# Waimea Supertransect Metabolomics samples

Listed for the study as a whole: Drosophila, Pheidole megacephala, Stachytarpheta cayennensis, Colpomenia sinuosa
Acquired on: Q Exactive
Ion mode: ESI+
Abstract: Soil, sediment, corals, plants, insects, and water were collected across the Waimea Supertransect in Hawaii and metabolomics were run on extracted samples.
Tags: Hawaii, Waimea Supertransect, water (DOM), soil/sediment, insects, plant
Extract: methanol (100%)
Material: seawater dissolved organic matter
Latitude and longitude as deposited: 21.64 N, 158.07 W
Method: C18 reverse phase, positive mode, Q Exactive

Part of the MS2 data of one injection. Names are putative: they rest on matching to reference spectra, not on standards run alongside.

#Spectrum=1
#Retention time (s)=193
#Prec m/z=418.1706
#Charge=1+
337.1291 ... 1000 (C17H21O7+ loss of CH7NO3)
365.1234 ... 976 (C18H21O8+ loss of 2 H2O + NH3)
383.1330 ... 948
319.1183 ... 670 (C17H19O6+ loss of CH9NO4)
347.1131 ... 527 (C18H19O7+ loss of H9NO3)
291.1235 ... 467 (C16H19O5+ loss of C2H9NO5)
273.1130 ... 448 (C16H17O4+ loss of C2H11NO6)
301.1078 ... 379 (C17H17O5+ loss of CH11NO5)
365.1609 ... 347
305.1027 ... 330 (C16H17O6+ loss of C2H11NO4)
//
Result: C18H28NO10+; most likely C18H24O10 as [M+NH4]+. No structure assigned.

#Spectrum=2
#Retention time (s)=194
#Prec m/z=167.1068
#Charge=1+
109.0653 ... 1000 (C7H9O+ loss of C3H6O)
107.0861 ... 774 (C8H11+ loss of C2H4O2)
84.9604 ... 591
123.0808 ... 464 (C8H11O+ loss of C2H4O)
167.1068 ... 448 (C10H15O2+ (precursor))
125.0965 ... 351 (C8H13O+ loss of C2H2O)
81.0706 ... 345 (C6H9+ loss of C4H6O2)
85.0655 ... 344 (C5H9O+ loss of C5H6O)
149.0963 ... 327 (C10H13O+ loss of H2O)
121.1016 ... 306 (C9H13+ loss of CH2O2)
//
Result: The ion is C10H15O2+.

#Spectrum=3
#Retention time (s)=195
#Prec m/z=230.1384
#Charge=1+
195.1018 ... 1000 (C11H15O3+ loss of H2O + NH3)
99.0446 ... 568 (C5H7O2+ loss of C6H13NO2)
213.1124 ... 536 (C11H17O4+ loss of NH3)
177.0912 ... 319 (C11H13O2+ loss of 2 H2O + NH3)
97.0654 ... 280 (C6H9O+ loss of C5H11NO3)
149.0963 ... 192 (C10H13O+ loss of CH7NO3)
174.1127 ... 155 (C8H16NO3+ loss of C3H4O)
230.1362 ... 102
135.0806 ... 68 (C9H11O+ loss of C2H9NO3)
130.1229 ... 58
//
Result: The ion is C11H20NO4+.

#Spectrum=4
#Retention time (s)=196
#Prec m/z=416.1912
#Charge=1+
363.1449 ... 1000 (C19H23O7+ loss of 2 H2O + NH3)
381.1175 ... 991
381.1558 ... 916 (C19H25O8+ loss of H2O + NH3)
335.1126 ... 846 (C17H19O7+ loss of C2H11NO2)
317.1391 ... 754 (C18H21O5+ loss of CH9NO4)
363.1066 ... 686
335.1495 ... 623 (C18H23O6+ loss of CH7NO3)
345.1339 ... 546 (C19H21O6+ loss of H9NO3)
89.0604 ... 513 (C4H9O2+)
317.1024 ... 502 (C17H17O6+ loss of C2H13NO3)
//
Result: C19H30NO9+; most likely C19H26O9 as [M+NH4]+. No structure assigned.

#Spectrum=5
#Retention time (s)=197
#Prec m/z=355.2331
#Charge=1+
89.0604 ... 1000 (C4H9O2+)
99.0810 ... 806 (C6H11O+)
133.0863 ... 770 (C6H13O3+)
143.1070 ... 582 (C8H15O2+)
81.0706 ... 547 (C6H9+)
291.1239 ... 402
337.1271 ... 359
273.1131 ... 321
245.1171 ... 299
87.0447 ... 289 (C4H7O2+)
//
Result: C16H35O8+; most likely C16H34O8 as [M+H]+. No structure assigned.

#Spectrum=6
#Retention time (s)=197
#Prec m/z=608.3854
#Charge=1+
89.0604 ... 1000 (C4H9O2+)
133.0862 ... 628 (C6H13O3+)
177.1124 ... 167 (C8H17O4+)
87.0447 ... 121 (C4H7O2+)
591.3629 ... 45
131.0712 ... 37
221.1392 ... 32 (C10H21O5+)
117.0916 ... 23 (C6H13O2+)
175.0975 ... 21
//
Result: Level 3: C26H54O14 | [M+NH4]+ | HO-PEG13-OH or isomer | OCCOCCOCCOCCOCCOCCOCCOCCOCCOCCOCCOCCOCCO

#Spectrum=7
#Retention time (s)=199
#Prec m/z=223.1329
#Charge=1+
223.1336 ... 1000 (C13H19O3+ (precursor))
109.0653 ... 672 (C7H9O+ loss of C6H10O2)
205.1221 ... 441
163.1119 ... 411 (C11H15O+ loss of C2H4O2)
135.1170 ... 343 (C10H15+ loss of C3H4O3)
177.1276 ... 323 (C12H17O+ loss of CH2O2)
97.0653 ... 287 (C6H9O+ loss of C7H10O2)
159.1171 ... 276 (C12H15+ loss of CH2O2 + H2O)
145.1013 ... 166 (C11H13+ loss of C2H6O3)
121.1015 ... 162 (C9H13+ loss of C4H6O3)
//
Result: The ion is C13H19O3+.

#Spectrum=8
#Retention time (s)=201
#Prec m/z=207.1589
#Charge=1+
131.1069 ... 1000 (C7H15O2+ loss of C3H8O2)
117.0914 ... 518 (C6H13O2+ loss of C4H10O2)
190.0863 ... 206
119.0858 ... 98 (C9H11+ loss of CH12O4)
161.0964 ... 91
190.1230 ... 89
81.0707 ... 85 (C6H9+ loss of C4H14O4)
99.0809 ... 77 (C6H11O+ loss of C4H12O3)
148.0759 ... 67
149.0966 ... 65
//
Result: C10H23O4+; most likely C10H22O4 as [M+H]+. No structure assigned. Class: Organooxygen compounds.

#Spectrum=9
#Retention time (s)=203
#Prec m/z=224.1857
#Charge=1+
131.1069 ... 1000 (C7H15O2+ loss of C3H11NO2)
207.1593 ... 302 (C10H23O4+ loss of NH3)
117.0914 ... 114 (C6H13O2+ loss of C4H13NO2)
189.1485 ... 34
99.0810 ... 30
175.1328 ... 28
206.1173 ... 21
//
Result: C10H26NO4+; most likely C10H22O4 as [M+NH4]+. No structure assigned.
Structure candidates for C10H22O4 [M+NH4]+, most likely first: COCC(C)OCC(C)OCC(C)O, p=8%; 3-[3-(3-methoxypropoxy)propoxy]propan-1-ol, COCCCOCCCOCCCO, p=7%; 1-[1-(2-methoxypropoxy)propan-2-yloxy]propan-2-ol, COC(C)COCC(C)OCC(C)O, p=7%; 1-[2-(2-methoxypropoxy)propoxy]propan-2-ol, COC(C)COC(C)COCC(C)O, p=3%; other, p=75%

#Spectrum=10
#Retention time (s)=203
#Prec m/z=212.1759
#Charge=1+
170.1542 ... 1000 (C10H20NO+ loss of CH2N2)
212.1761 ... 769 (C11H22N3O+ (precursor))
152.1436 ... 427 (C10H18N+ loss of CH4N2O)
//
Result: C11H22N3O+; most likely C11H21N3O as [M+H]+. No structure assigned.

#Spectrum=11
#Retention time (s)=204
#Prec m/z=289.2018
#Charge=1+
139.0755 ... 1000 (C8H11O2+ loss of C7H18O3)
179.1070 ... 669
93.0705 ... 637 (C7H9+ loss of C8H20O5)
197.1176 ... 485
153.0912 ... 483 (C9H13O2+ loss of C6H16O3)
133.1015 ... 400 (C10H13+ loss of C5H16O5)
107.0860 ... 374 (C8H11+ loss of C7H18O5)
235.1694 ... 209 (C15H23O2+ loss of 3 H2O)
151.1120 ... 178 (C10H15O+ loss of C5H14O4)
169.1226 ... 167 (C10H17O2+ loss of C5H12O3)
//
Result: The ion is C15H29O5+.

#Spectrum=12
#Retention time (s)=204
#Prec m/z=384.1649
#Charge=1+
349.1287 ... 1000 (C18H21O7+ loss of H2O + NH3)
367.1396 ... 769 (C18H23O8+ loss of NH3)
303.1236 ... 661 (C17H19O5+ loss of CH7NO3)
331.1181 ... 575 (C18H19O6+ loss of 2 H2O + NH3)
321.1340 ... 523 (C17H21O6+ loss of CH5NO2)
349.1659 ... 523
331.1550 ... 435
285.1130 ... 380 (C17H17O4+ loss of CH9NO4)
303.1595 ... 344
257.1180 ... 298 (C16H17O3+ loss of C2H9NO5)
//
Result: C18H26NO8+; most likely C18H22O8 as [M+NH4]+. No structure assigned.

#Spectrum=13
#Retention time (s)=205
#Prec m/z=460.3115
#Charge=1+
89.0604 ... 1000 (C4H9O2+)
133.0862 ... 754 (C6H13O3+)
99.0810 ... 435 (C6H11O+)
443.2855 ... 366 (C20H43O10+ loss of NH3)
143.1069 ... 276 (C8H15O2+)
81.0706 ... 216 (C6H9+)
87.0447 ... 205 (C4H7O2+)
187.1331 ... 167 (C10H19O3+)
177.1123 ... 142 (C8H17O4+)
195.1231 ... 96 (C8H19O5+)
//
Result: C20H46NO10+; most likely C20H42O10 as [M+NH4]+. No structure assigned. Class: Organooxygen compounds.

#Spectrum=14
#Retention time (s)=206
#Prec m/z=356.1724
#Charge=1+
321.1341 ... 1000 (C17H21O6+ loss of H2O + NH3)
339.1447 ... 632 (C17H23O7+ loss of NH3)
275.1287 ... 614 (C16H19O4+ loss of CH7NO3)
303.1236 ... 581 (C17H19O5+ loss of 2 H2O + NH3)
101.0602 ... 494 (C5H9O2+)
303.1595 ... 336
257.1176 ... 308 (C16H17O3+ loss of CH9NO4)
356.1747 ... 302 (C17H26NO7+ (precursor))
293.1390 ... 290 (C16H21O5+ loss of CH5NO2)
321.1707 ... 268
//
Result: C17H26NO7+; most likely C17H22O7 as [M+NH4]+. No structure assigned.

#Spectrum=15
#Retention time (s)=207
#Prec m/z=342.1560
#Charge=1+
307.1183 ... 1000 (C16H19O6+ loss of H2O + NH3)
325.1289 ... 834 (C16H21O7+ loss of NH3)
261.1129 ... 653 (C15H17O4+ loss of CH7NO3)
279.1235 ... 586 (C15H19O5+ loss of CH5NO2)
307.1546 ... 541
289.1081 ... 478 (C16H17O5+ loss of 2 H2O + NH3)
289.1441 ... 426
325.1657 ... 333
310.1292 ... 321 (C15H20NO6+ loss of CH4O)
243.1018 ... 284 (C15H15O3+ loss of CH9NO4)
//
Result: The ion is C16H24NO7+.

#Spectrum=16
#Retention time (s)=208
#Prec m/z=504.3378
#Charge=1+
89.0604 ... 1000 (C4H9O2+)
133.0862 ... 805 (C6H13O3+)
99.0810 ... 358 (C6H11O+)
487.3120 ... 304 (C22H47O11+ loss of NH3)
143.1069 ... 177 (C8H15O2+)
87.0448 ... 147 (C4H7O2+)
177.1125 ... 137 (C8H17O4+)
81.0706 ... 134 (C6H9+)
187.1332 ... 109 (C10H19O3+)
239.1493 ... 75 (C10H23O6+)
//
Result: C22H50NO11+; most likely C22H46O11 as [M+NH4]+. No structure assigned.

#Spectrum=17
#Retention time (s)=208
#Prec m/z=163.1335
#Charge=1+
117.0915 ... 1000 (C6H13O2+ loss of C2H6O)
89.0604 ... 595 (C4H9O2+ loss of C4H10O)
145.0651 ... 225
135.0809 ... 150
107.0861 ... 131
145.1017 ... 118
117.0703 ... 108
121.1013 ... 105
107.0623 ... 102
105.0701 ... 94
//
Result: C8H19O3+; most likely C8H18O3 as [M+H]+. No structure assigned.
Structure candidates for C8H18O3 [M+H]+, most likely first: Diethylene glycol diethyl ether, CCOCCOCCOCC, p=31%; 2,2-diethoxy-1-methoxypropane, CCOC(C)(COC)OCC, p=12%; 1,1,2-triethoxyethane, CCOCC(OCC)OCC, p=5%; 1,1-diethoxy-3-methoxypropane, CCOC(CCOC)OCC, p=3%; 1,1-diethoxy-2-methoxypropane, CCOC(OCC)C(C)OC, p=3%; other, p=46%

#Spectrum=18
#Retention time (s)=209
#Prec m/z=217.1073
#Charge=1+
155.0704 ... 1000 (C8H11O3+ loss of C2H6O2)
173.0811 ... 855 (C8H13O4+ loss of C2H4O)
111.0445 ... 659 (C6H7O2+ loss of C4H10O3)
217.1073 ... 625 (C10H17O5+ (precursor))
83.0498 ... 178 (C5H7O+ loss of C5H10O4)
101.0602 ... 146 (C5H9O2+ loss of C5H8O3)
129.0549 ... 137 (C6H9O3+ loss of C4H8O2)
199.0968 ... 93 (C10H15O4+ loss of H2O)
89.0604 ... 92 (C4H9O2+ loss of C6H8O3)
127.0757 ... 52 (C7H11O2+ loss of C3H6O3)
//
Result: The ion is C10H17O5+.

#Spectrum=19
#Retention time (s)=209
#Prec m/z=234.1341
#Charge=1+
217.1074 ... 1000 (C10H17O5+ loss of NH3)
173.0811 ... 512 (C8H13O4+ loss of C2H7NO)
155.0704 ... 371 (C8H11O3+ loss of C2H9NO2)
111.0446 ... 244 (C6H7O2+ loss of C4H13NO3)
199.0968 ... 75 (C10H15O4+ loss of H2O + NH3)
129.0549 ... 62 (C6H9O3+ loss of C4H11NO2)
83.0498 ... 43 (C5H7O+ loss of C5H13NO4)
101.0603 ... 43 (C5H9O2+ loss of C5H11NO3)
89.0604 ... 36
//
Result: The ion is C10H20NO5+.

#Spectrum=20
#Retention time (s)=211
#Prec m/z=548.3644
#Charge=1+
89.0604 ... 1000 (C4H9O2+)
133.0862 ... 767 (C6H13O3+)
99.0810 ... 287 (C6H11O+)
531.3381 ... 234 (C24H51O12+ loss of NH3)
177.1124 ... 181 (C8H17O4+)
87.0447 ... 139 (C4H7O2+)
143.1069 ... 100 (C8H15O2+)
81.0706 ... 85 (C6H9+)
187.1331 ... 62 (C10H19O3+)
239.1492 ... 60 (C10H23O6+)
//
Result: C24H54NO12+; most likely C24H50O12 as [M+NH4]+. No structure assigned. Class: Organooxygen compounds.

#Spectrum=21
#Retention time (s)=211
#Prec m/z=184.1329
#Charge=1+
121.1015 ... 1000 (C9H13+ loss of CH5NO2)
184.1334 ... 582 (C10H18NO2+ (precursor))
93.0705 ... 474 (C7H9+ loss of C3H9NO2)
138.1280 ... 394 (C9H16N+ loss of CH2O2)
139.1120 ... 384 (C9H15O+ loss of CH3NO)
79.0550 ... 284 (C6H7+ loss of C4H11NO2)
81.0706 ... 230 (C6H9+ loss of C4H9NO2)
149.0962 ... 219 (C10H13O+ loss of H2O + NH3)
107.0860 ... 203 (C8H11+ loss of C2H7NO2)
97.1018 ... 196 (C7H13+ loss of C3H5NO2)
//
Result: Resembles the [M+H-H2O]+ spectrum of Sebacic acid (O=C(O)CCCCCCCCC(=O)O, m/z 185.1172); the precursor differs by +HN -O. (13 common, 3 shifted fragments) That gives C10H18NO2+. The formula is firmer than the structure.

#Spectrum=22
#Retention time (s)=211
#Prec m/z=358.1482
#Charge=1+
323.1129 ... 1000 (C16H19O7+ loss of H2O + NH3)
323.1496 ... 892
305.1388 ... 870
341.1226 ... 713
277.1438 ... 625
295.1184 ... 608 (C15H19O6+ loss of CH5NO2)
305.1026 ... 514 (C16H17O6+ loss of 2 H2O + NH3)
277.1078 ... 512 (C15H17O5+ loss of CH7NO3)
259.1332 ... 435
231.1024 ... 371 (C14H15O3+ loss of C2H9NO5)
//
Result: C16H24NO8+; most likely C16H20O8 as [M+NH4]+. No structure assigned.

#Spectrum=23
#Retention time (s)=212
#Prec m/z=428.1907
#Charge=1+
393.1554 ... 1000 (C20H25O8+ loss of H2O + NH3)
375.1446 ... 807 (C20H23O7+ loss of 2 H2O + NH3)
347.1497 ... 645 (C19H23O6+ loss of CH7NO3)
329.1391 ... 621 (C19H21O5+ loss of CH9NO4)
357.1339 ... 415 (C20H21O6+ loss of H9NO3)
411.1717 ... 382
365.1609 ... 380 (C19H25O7+ loss of CH5NO2)
393.1163 ... 351
99.0447 ... 343 (C5H7O2+)
301.1439 ... 334 (C18H21O4+ loss of C2H9NO5)
//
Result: The ion is C20H30NO9+.

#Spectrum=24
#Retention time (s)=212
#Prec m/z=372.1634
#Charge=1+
337.1288 ... 1000 (C17H21O7+ loss of H2O + NH3)
291.1235 ... 581 (C16H19O5+ loss of CH7NO3)
319.1549 ... 567
319.1182 ... 497 (C17H19O6+ loss of 2 H2O + NH3)
309.1340 ... 483 (C16H21O6+ loss of CH5NO2)
355.1388 ... 455 (C17H23O8+ loss of NH3)
337.1656 ... 403
273.1129 ... 370 (C16H17O4+ loss of CH9NO4)
245.1175 ... 350 (C15H17O3+ loss of C2H9NO5)
263.1279 ... 262 (C15H19O4+ loss of C2H7NO4)
//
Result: C17H26NO8+; most likely C17H22O8 as [M+NH4]+. No structure assigned.

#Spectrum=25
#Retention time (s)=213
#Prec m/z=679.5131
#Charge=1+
679.5125 ... 1000 (C36H67N6O6+ (precursor))
114.0918 ... 464 (C6H12NO+)
209.1651 ... 315 (C12H21N2O+)
661.5023 ... 307 (C36H65N6O5+ loss of H2O)
322.2494 ... 219 (C18H32N3O2+)
228.1598 ... 168 (C12H22NO3+)
96.0814 ... 156 (C6H10N+)
548.4188 ... 111 (C30H54N5O4+ loss of C6H13NO2)
435.3343 ... 84 (C24H43N4O3+)
226.1918 ... 82 (C12H24N3O+)
//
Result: The ion is C36H67N6O6+. Class: Lactams.

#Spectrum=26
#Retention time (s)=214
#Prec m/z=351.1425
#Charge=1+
351.1426 ... 1000 (C18H23O7+ (precursor))
333.1354 ... 594 (C18H21O6+ loss of H2O)
287.1287 ... 492 (C17H19O4+ loss of CH2O2 + H2O)
305.1398 ... 423 (C17H21O5+ loss of CH2O2)
315.1598 ... 402
287.1646 ... 374
259.1340 ... 364 (C16H19O3+ loss of C2H4O4)
315.1238 ... 329 (C18H19O5+ loss of 2 H2O)
157.1013 ... 322 (C12H13+ loss of C6H10O7)
241.1222 ... 316 (C16H17O2+ loss of C2H6O5)
//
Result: The ion is C18H23O7+. May be an in-source fragment.

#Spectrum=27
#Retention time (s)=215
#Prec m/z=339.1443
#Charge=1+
339.1440 ... 1000 (C17H23O7+ (precursor))
321.1347 ... 840 (C17H21O6+ loss of H2O)
275.1284 ... 832 (C16H19O4+ loss of CH2O2 + H2O)
303.1236 ... 625 (C17H19O5+ loss of 2 H2O)
215.1072 ... 570 (C14H15O2+ loss of C3H8O5)
229.1228 ... 504 (C15H17O2+ loss of C2H6O5)
257.1168 ... 495
303.1599 ... 493
293.1388 ... 482 (C16H21O5+ loss of CH2O2)
275.1645 ... 455
//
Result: The ion is C17H23O7+.

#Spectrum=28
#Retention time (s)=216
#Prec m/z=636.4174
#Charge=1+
89.0604 ... 1000 (C4H9O2+)
133.0862 ... 769 (C6H13O3+)
99.0810 ... 213 (C6H11O+)
177.1125 ... 176 (C8H17O4+)
87.0448 ... 169 (C4H7O2+)
143.1069 ... 127 (C8H15O2+)
81.0706 ... 96 (C6H9+)
619.3907 ... 85 (C28H59O14+ loss of NH3)
187.1332 ... 66 (C10H19O3+)
131.0705 ... 45 (C6H11O3+)
//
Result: C28H62NO14+; most likely C28H58O14 as [M+NH4]+. No structure assigned.

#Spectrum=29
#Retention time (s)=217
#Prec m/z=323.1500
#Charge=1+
323.1492 ... 1000 (C17H23O6+ (precursor))
305.1396 ... 628 (C17H21O5+ loss of H2O)
259.1336 ... 426 (C16H19O3+ loss of CH2O2 + H2O)
217.1223 ... 362 (C14H17O2+ loss of C3H6O4)
287.1606 ... 323
287.1288 ... 309 (C17H19O4+ loss of 2 H2O)
305.1766 ... 306
277.1453 ... 303 (C16H21O4+ loss of CH2O2)
119.0860 ... 297 (C9H11+)
241.1229 ... 296 (C16H17O2+ loss of CH6O4)
//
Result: The ion is C17H23O6+.

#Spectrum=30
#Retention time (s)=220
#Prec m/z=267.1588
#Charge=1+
231.1383 ... 1000 (C15H19O2+ loss of 2 H2O)
203.1434 ... 994 (C14H19O+ loss of CH2O2 + H2O)
119.0859 ... 984 (C9H11+ loss of C6H12O4)
249.1488 ... 892 (C15H21O3+ loss of H2O)
165.0913 ... 630 (C10H13O2+ loss of C5H10O2)
107.0860 ... 604 (C8H11+ loss of C7H12O4)
135.0807 ... 552 (C9H11O+ loss of C6H12O3)
267.1599 ... 523 (C15H23O4+ (precursor))
147.0806 ... 521 (C10H11O+ loss of C5H12O3)
133.1015 ... 477 (C10H13+ loss of C5H10O4)
//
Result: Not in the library, but it fragments like parthenolide (C=C1C(=O)OC2C1CCC(C)=CCCC1(C)OC21) offset by +18.0106 = +H2O. (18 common, 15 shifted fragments) That gives C15H23O4+. The link is tentative.

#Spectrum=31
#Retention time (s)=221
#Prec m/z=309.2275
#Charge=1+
117.0915 ... 1000 (C6H13O2+ loss of C9H20O4)
175.1333 ... 192 (C9H19O3+ loss of C6H14O3)
83.0498 ... 152 (C5H7O+)
291.1241 ... 112
245.1169 ... 106
291.1601 ... 106
309.2287 ... 96 (C15H33O6+ (precursor))
217.1229 ... 95
263.1277 ... 92
273.1470 ... 88
//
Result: C15H33O6+; most likely C15H32O6 as [M+H]+. No structure assigned.

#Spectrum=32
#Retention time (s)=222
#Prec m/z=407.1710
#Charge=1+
89.0604 ... 1000 (C4H9O2+)
133.0862 ... 525 (C6H13O3+)
407.1711 ... 421 (C21H27O8+ (precursor))
87.0447 ... 196 (C4H7O2+)
99.0809 ... 168 (C6H11O+)
389.1574 ... 142
343.1559 ... 140 (C20H23O5+ loss of CH2O2 + H2O)
371.1469 ... 125
177.1126 ... 111 (C8H17O4+)
325.1447 ... 107 (C20H21O4+ loss of CH6O4)
//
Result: C21H27O8+; most likely C21H26O8 as [M+H]+. No structure assigned.

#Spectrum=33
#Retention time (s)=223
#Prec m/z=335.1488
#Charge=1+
335.1488 ... 1000 (C18H23O6+ (precursor))
317.1399 ... 490 (C18H21O5+ loss of H2O)
271.1342 ... 406 (C17H19O3+ loss of CH2O2 + H2O)
289.1449 ... 392 (C17H21O4+ loss of CH2O2)
229.1222 ... 271
243.1378 ... 263
299.1652 ... 243
173.0965 ... 238 (C12H13O+ loss of C6H10O5)
317.1770 ... 234
159.1170 ... 216 (C12H15+ loss of C6H8O6)
//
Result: The ion is C18H23O6+.

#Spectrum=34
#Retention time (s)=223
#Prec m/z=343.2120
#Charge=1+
221.1538 ... 1000 (C14H21O2+ loss of C4H10O4)
205.1226 ... 942
251.1280 ... 888
179.1069 ... 859 (C11H15O2+ loss of C7H16O4)
217.1590 ... 730 (C15H21O+ loss of C3H10O5)
149.0963 ... 646 (C10H13O+ loss of C8H18O5)
289.1800 ... 645 (C18H25O3+ loss of 3 H2O)
139.0755 ... 604 (C8H11O2+)
159.1171 ... 597 (C12H15+ loss of C6H16O6)
107.0860 ... 585 (C8H11+)
//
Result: C18H31O6+; most likely C18H30O6 as [M+H]+. No structure assigned.

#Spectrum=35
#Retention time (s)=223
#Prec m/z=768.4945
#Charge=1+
89.0604 ... 1000 (C4H9O2+)
133.0862 ... 747 (C6H13O3+)
87.0447 ... 197 (C4H7O2+)
177.1123 ... 154 (C8H17O4+)
99.0810 ... 125 (C6H11O+)
143.1070 ... 85 (C8H15O2+)
113.0966 ... 56 (C7H13O+)
81.0707 ... 54 (C6H9+)
131.0710 ... 45 (C6H11O3+)
221.1389 ... 34
//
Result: C34H74NO17+; most likely C34H70O17 as [M+NH4]+. No structure assigned. Class: Organooxygen compounds.
Structure candidates for C34H70O17 [M+NH4]+, most likely first: CCC(CO)(COCCOCCOCCOCCOCCOCCOCCO)COCCOCCOCCOCCOCCOCCOCCO (in silico), p=7%; CCC(COCCOCCOCCOCCO)(COCCOCCOCCOCCOCCO)COCCOCCOCCOCCOCCO (in silico), p=4%; other, p=89%

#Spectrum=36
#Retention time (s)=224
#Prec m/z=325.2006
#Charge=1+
149.0964 ... 1000 (C10H13O+ loss of C8H16O4)
217.1591 ... 959 (C15H21O+ loss of C3H8O4)
107.0861 ... 875 (C8H11+)
159.1171 ... 802 (C12H15+ loss of C6H14O5)
179.1068 ... 791 (C11H15O2+ loss of C7H14O3)
289.1805 ... 725 (C18H25O3+ loss of 2 H2O)
245.1541 ... 681 (C16H21O2+ loss of C2H8O3)
187.1120 ... 653
205.1230 ... 653 (C13H17O2+ loss of C5H12O3)
233.1172 ... 625
//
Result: The ion is C18H29O5+.

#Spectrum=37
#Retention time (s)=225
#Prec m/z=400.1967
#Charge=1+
365.1601 ... 1000 (C19H25O7+ loss of H2O + NH3)
347.1497 ... 763 (C19H23O6+ loss of 2 H2O + NH3)
89.0604 ... 724 (C4H9O2+)
319.1545 ... 676 (C18H23O5+ loss of CH7NO3)
301.1440 ... 504 (C18H21O4+ loss of CH9NO4)
133.0862 ... 454 (C6H13O3+)
383.1728 ... 417 (C19H27O8+ loss of NH3)
103.0395 ... 404 (C4H7O3+)
337.1649 ... 317 (C18H25O6+ loss of CH5NO2)
365.1223 ... 294
//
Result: C19H30NO8+; most likely C19H26O8 as [M+NH4]+. No structure assigned.

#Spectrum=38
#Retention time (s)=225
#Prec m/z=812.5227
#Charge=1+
89.0604 ... 1000 (C4H9O2+)
133.0863 ... 751 (C6H13O3+)
177.1125 ... 203 (C8H17O4+)
87.0448 ... 177 (C4H7O2+)
99.0811 ... 115 (C6H11O+)
143.1070 ... 67 (C8H15O2+)
81.0707 ... 48 (C6H9+)
187.1334 ... 39
113.0966 ... 33
175.0972 ... 29
//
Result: C36H78NO18+; most likely C36H74O18 as [M+NH4]+. No structure assigned. Class: Organooxygen compounds.
Structure candidates for C36H74O18 [M+NH4]+, most likely first: CCC(COCCOCCOCCOCCOCCO)(COCCOCCOCCOCCOCCO)COCCOCCOCCOCCOCCO, p=30%; CCC(COCCOCCOCCOCCO)(COCCOCCOCCOCCO)COCCOCCOCCOCCOCCOCCOCCO (in silico), p=5%; CCC(CO)(COCCOCCOCCOCCOCCOCCOCCO)COCCOCCOCCOCCOCCOCCOCCOCCO (in silico), p=4%; other, p=61%
